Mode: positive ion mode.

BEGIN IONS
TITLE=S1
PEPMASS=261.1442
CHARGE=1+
56.050 66 C3H6N+
69.070 23
70.065 39
72.081 64 C4H10N+
84.044 920 C4H6NO+
84.081 78 C5H10N+
86.096 999 C5H12N+
87.100 36
102.055 131 C4H8NO2+
120.081 65 C8H10N+
129.066 42 C5H9N2O2+
129.102 24
130.050 32
130.086 20
132.102 516 C6H14NO2+
141.066 31
170.060 30
188.071 35
197.128 396 C10H17N2O2+
198.112 22
225.123 47 C11H17N2O3+
243.134 567 C11H19N2O4+
244.116 23
END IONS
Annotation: Ion C11H21N2O5+, likely [M+H]+ of C11H20N2O5; structure open. Retention time: 71 s.
Structure candidates for C11H20N2O5 [M+H]+, most likely first: 43% glutamylisoleucine, CCC(C)C(NC(=O)C(N)CCC(=O)O)C(=O)O; 3% Glu-Leu, CC(C)CC(NC(=O)C(N)CCC(=O)O)C(=O)O; 3% gamma-Glu-Ile, CCC(C)C(NC(=O)CCC(N)C(=O)O)C(=O)O; 51% something else

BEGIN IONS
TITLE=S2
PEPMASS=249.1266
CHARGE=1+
55.055 90 C4H7+
56.050 699 C3H6N+
57.070 84
58.995 55
61.011 348 C2H5S+
67.054 55
70.065 79 C4H8N+
72.081 737 C4H10N+
74.060 85 C3H8NO+
81.070 65
84.044 74 C4H6NO+
84.081 126 C5H10N+
86.096 161 C5H12N+
95.085 62
100.021 172
104.053 999 C4H10NS+
110.071 102
116.017 94
120.081 109 C8H10N+
129.102 60 C6H13N2O+
136.076 60 C8H10NO+
146.027 83
150.058 106
193.122 87
201.123 99 C9H17N2O3+
203.048 303
203.121 60 C9H19N2OS+
249.126 288 C10H21N2O3S+ (precursor)
END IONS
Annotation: Tentative: met-val (C10H20N2O3S, [M+H]+), CSCCC(N)C(=O)NC(C(=O)O)C(C)C, or a close isomer. Retention time: 72 s.

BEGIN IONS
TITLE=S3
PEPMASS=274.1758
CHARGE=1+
55.054 27
60.044 23
60.056 22
69.070 40
70.065 120 C4H8N+
72.081 274 C4H10N+
84.044 42 C4H6NO+
84.081 193 C5H10N+
86.096 999 C5H12N+
110.071 27
115.086 244 C5H11N2O+
116.071 32
120.081 30
129.102 151 C6H13N2O+
132.102 138 C6H14NO2+
143.081 168 C6H11N2O2+
143.117 40
157.097 35
157.133 350 C8H17N2O+
161.092 74 C6H13N2O3+
171.112 26
175.119 53
185.128 202 C9H17N2O2+
203.139 71 C9H19N2O3+
END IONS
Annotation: Ion C12H24N3O4+, likely [M+H]+ of C12H23N3O4; structure open. Likely class: Polypeptides. Retention time: 73 s.
Structure candidates for C12H23N3O4 [M+H]+, most likely first: 15% Ile-Ala-Ala, CCC(C)C(N)C(=O)NC(C)C(=O)NC(C)C(=O)O; 11% Leu-Ala-Ala, CC(C)CC(N)C(=O)NC(C)C(=O)NC(C)C(=O)O; 74% something else

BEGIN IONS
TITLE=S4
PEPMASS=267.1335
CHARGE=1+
56.050 205 C3H6N+
57.070 59
58.065 34 C3H8N+
60.045 56
67.054 56
69.070 44 C5H9+
70.065 78 C4H8N+
72.081 237 C4H10N+
74.060 999 C3H8NO+
81.070 63
84.044 74 C4H6NO+
84.081 152 C5H10N+
86.096 119 C5H12N+
91.054 47 C7H7+
95.085 89
110.071 50
120.044 46
120.081 643 C8H10N+
129.102 92 C6H13N2O+
136.076 100 C8H10NO+
137.060 262 C8H9O2+
146.063 39
166.086 405 C9H12NO2+
179.070 55 C10H11O3+
221.128 89 C12H17N2O2+
249.124 69 C13H17N2O3+
250.143 150
267.134 246 C13H19N2O4+ (precursor)
END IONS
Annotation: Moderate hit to H-Thr-Phe-OH, CC(O)C(N)C(=O)NC(Cc1ccccc1)C(=O)O; C13H18N2O4 as [M+H]+. The formula is firmer than the structure. (Carboxylic acids and derivatives). Retention time: 73 s.

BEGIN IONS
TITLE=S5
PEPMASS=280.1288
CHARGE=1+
67.054 64
70.029 130 C3H4NO+
70.065 157 C4H8N+
72.081 109 C4H10N+
84.081 152 C5H10N+
86.096 184 C5H12N+
87.055 475 C3H7N2O+
91.054 623 C7H7+ benzyl/tropylium
103.054 207 C8H7+
107.049 73 C7H7O+
116.070 56
120.081 999 C8H10N+ phenylalanine immonium
129.102 81
130.065 93 C9H8N+
131.049 123 C9H7O+
157.065 91 C11H9O+
166.086 327 C9H12NO2+ (piece *NC(Cc1ccccc1)C(=O)O)
172.075 203 C11H10NO+
175.086 523 C10H11N2O+
177.102 133 C10H13N2O+
182.060 211 C12H8NO+
200.070 806 C12H10NO2+
221.092 324 C11H13N2O3+ (piece *C(N)C(=O)NC(Cc1ccccc1)C(=O)O)
234.124 126 C12H16N3O2+
245.092 118 C13H13N2O3+
246.076 629
263.102 358 C13H15N2O4+
280.130 110 C13H18N3O4+ (precursor)
END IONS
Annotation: Putatively asparaginyl-phenylalanine (C13H17N3O4, [M+H]+): NC(=O)CC(N)C(=O)NC(Cc1ccccc1)C(=O)O Stereochemistry is not determined. Retention time: 73 s.

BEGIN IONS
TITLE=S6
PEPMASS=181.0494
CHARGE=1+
55.018 251 C3H3O+
67.054 101 C5H7+
69.034 263 C4H5O+
70.065 125
79.054 365 C6H7+
81.033 999 C5H5O+
81.070 162 C6H9+
84.081 141
85.028 177 C4H5O2+
93.070 160 C7H9+
97.065 219 C6H9O+
107.049 174 C7H7O+
107.085 110
109.028 526 C6H5O2+
111.044 137 C6H7O2+
111.968 265
125.060 354 C7H9O2+
133.007 183
135.044 351 C8H7O2+
135.091 124
139.039 117 C7H7O3+
145.007 319
153.055 222 C8H9O3+
153.102 92
163.018 356
163.039 349 C9H7O3+
163.086 125
181.049 991 C9H9O4+ (precursor)
END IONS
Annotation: Level 4: C9H9O4+. Retention time: 74 s.

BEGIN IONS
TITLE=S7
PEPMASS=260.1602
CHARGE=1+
56.050 50 C3H6N+
69.070 28
70.065 70 C4H8N+
72.081 117 C4H10N+
83.060 136 C4H7N2+
84.044 233 C4H6NO+
84.081 438 C5H10N+
86.096 999 C5H12N+
95.060 26
101.071 290 C4H9N2O+
102.055 34
104.053 21
110.071 23
120.081 77 C8H10N+
129.066 155 C5H9N2O2+
129.102 222 C6H13N2O+
130.050 26
130.086 156 C6H12NO2+
132.102 356 C6H14NO2+
143.118 151 C7H15N2O+
147.076 78 C5H11N2O3+
147.113 149 C6H15N2O2+
171.112 58 C8H15N2O2+
189.123 62 C8H17N2O3+
197.128 69 C10H17N2O2+
242.150 159 C11H20N3O3+
243.134 99 C11H19N2O4+
260.163 40 C11H22N3O4+ (precursor)
END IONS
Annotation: Ion C11H22N3O4+, likely [M+H]+ of C11H21N3O4; structure open. Likely class: Carboxylic acids and derivatives. Retention time: 75 s.
Structure candidates for C11H21N3O4 [M+H]+, most likely first: 13% Gln-Ile, CCC(C)C(NC(=O)C(N)CCC(N)=O)C(=O)O; 4% Gln-Leu, CC(C)CC(NC(=O)C(N)CCC(N)=O)C(=O)O; 83% something else

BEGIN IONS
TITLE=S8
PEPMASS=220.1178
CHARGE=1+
55.054 24
57.070 64 C4H9+
59.049 42 C3H7O+
67.054 64 C5H7+
69.070 55 C5H9+
70.029 82 C3H4NO+
72.044 98 C3H6NO+
72.081 44
73.028 40 C3H5O2+
84.081 25
85.065 115 C5H9O+
86.096 75 C5H12N+
90.055 999 C3H8NO2+
95.049 66 C6H7O+
98.024 121 C4H4NO2+
103.075 58 C5H11O2+ (piece *C(O)C(C)(C)CO)
107.049 120
110.071 46
113.059 30 C6H9O2+
116.034 149 C4H6NO3+ (piece *C(=O)NCCC(=O)O)
124.076 170 C7H10NO+
142.086 60 C7H12NO2+
156.077 32
166.086 24 C9H12NO2+
174.112 29 C8H16NO3+
184.097 214 C9H14NO3+
202.107 346 C9H16NO4+
220.117 535 C9H18NO5+ (precursor)
END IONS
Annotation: C9H17NO5, seen as [M+H]+. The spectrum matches pantothenic acid, N(CCC(=O)O)C(=O)C(O)C(C)(C)CO (MSI level 2). Stereochemistry is not determined. Class: Organooxygen compounds. Retention time: 75 s.

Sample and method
Source: Mus musculus
MS platform: Q Exactive
Method: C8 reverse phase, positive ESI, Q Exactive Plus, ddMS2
Stomach position: right
Health: Chagas disease (infected)
Time: 89 days
Material: stomach tissue
Study: Mice GIMap Stomach Positive
